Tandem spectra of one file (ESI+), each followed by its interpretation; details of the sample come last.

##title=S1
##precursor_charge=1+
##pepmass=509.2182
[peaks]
74.0971 15
105.0339 100 "C7H5O+"
133.0648 11 "C9H9O+"
177.0911 10 "C11H13O2+"
209.1323 11 "C16H17+"
221.1325 16 "C17H17+"
237.1271 13 "C17H17O+"
239.1430 20 "C17H19O+"
263.1431 13 "C19H19O+"
267.1379 13 "C18H19O2+"
281.1535 14 "C19H21O2+"
309.1481 18 "C20H21O3+"
327.1590 19 "C20H23O4+"
509.2173 29 "precursor"
$$$$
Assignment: Ion formula C29H33O8+; adduct and structure open. Confidence 0.96. It comes off at 566 s.
Candidates, with the chance of each: CC(=O)OC12COC1CC1CC13C(=O)C(O)C1=C(C)C(O)CC(O)(C(OC(=O)c4ccccc4)C23)C1(C)C as [M+H-H2O]+ (0.04); 10-Deacetylbaccatin III, CC(=O)OC12COC1CC(O)C1(C)C(=O)C(O)C3=C(C)C(O)CC(O)(C(OC(=O)c4ccccc4)C21)C3(C)C as [M+H-2H2O]+ (0.04); CC(=O)OC12COC1CC(O)C1(C)C(=O)C(O)C3=C(C)C=CC(O)(C(OC(=O)c4ccccc4)C21)C3(C)C as [M+H-H2O]+ (0.03); something else (0.89)

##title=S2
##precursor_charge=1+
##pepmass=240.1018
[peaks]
105.0338 100 "C7H5O+"
118.0654 22 "C8H8N+"
240.1018 26 "precursor"
$$$$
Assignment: Likely formula C15H13NO2 ([M+H]+, ion C15H14NO2+). Confidence 0.90. It comes off at 566 s.

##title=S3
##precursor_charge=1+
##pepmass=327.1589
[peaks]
89.0602 3
133.0646 4 "C9H9O+"
149.0955 2 "C10H13O+"
175.0748 3 "C11H11O2+"
239.1063 2 "C16H15O2+"
239.1438 4 "C17H19O+"
253.1580 3
263.1432 8 "C19H19O+"
267.1372 4
281.1536 15 "C19H21O2+"
291.1387 3 "C20H19O2+"
299.1628 6
309.1484 16 "C20H21O3+"
327.1586 100 "precursor"
$$$$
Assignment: Ion formula C20H23O4+; adduct and structure open. Confidence 1.00. It comes off at 566 s.

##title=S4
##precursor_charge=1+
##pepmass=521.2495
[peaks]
54.0724 2
144.0381 2
155.1068 79 "C9H15O2+"
164.0342 100 "C8H6NO3+"
182.0451 10 "C8H8NO4+"
183.0415 3
219.0766 16 "C11H11N2O3+"
247.0711 55 "C12H11N2O4+"
248.0546 5
257.1750 15 "C14H25O4+"
265.0820 24 "C12H13N2O5+"
521.2538 4 "precursor"
$$$$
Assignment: Ion formula C26H37N2O9+; adduct and structure open. Class: Benzene and substituted derivatives. Confidence 0.99. It comes off at 576 s.

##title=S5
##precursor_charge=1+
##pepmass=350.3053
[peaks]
85.0652 13 "C5H9O+"
95.0860 22 "C7H11+"
99.0805 11 "C6H11O+"
109.1016 12 "C8H13+"
121.1014 17 "C9H13+"
135.1167 17 "C10H15+"
149.1326 12 "C11H17+"
235.2055 11 "C16H27O+"
249.2203 14
303.3437 12
315.2682 44 "C22H35O+"
332.2945 15 "C22H38NO+"
333.2784 100 "C22H37O2+"
350.3059 21 "precursor"
$$$$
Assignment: Ion formula C22H40NO2+; adduct and structure open. Confidence 0.99. It comes off at 584 s.

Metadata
Instrument: Q Exactive HF
Study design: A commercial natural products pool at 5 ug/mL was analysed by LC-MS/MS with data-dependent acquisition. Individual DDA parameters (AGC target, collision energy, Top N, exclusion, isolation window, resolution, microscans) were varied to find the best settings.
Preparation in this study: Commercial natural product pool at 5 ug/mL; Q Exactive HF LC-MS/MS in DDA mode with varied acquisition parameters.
Sample metadata: dose: 5 ug/mL; method: DDA, NCE 20; material: commercial natural products pool
Title: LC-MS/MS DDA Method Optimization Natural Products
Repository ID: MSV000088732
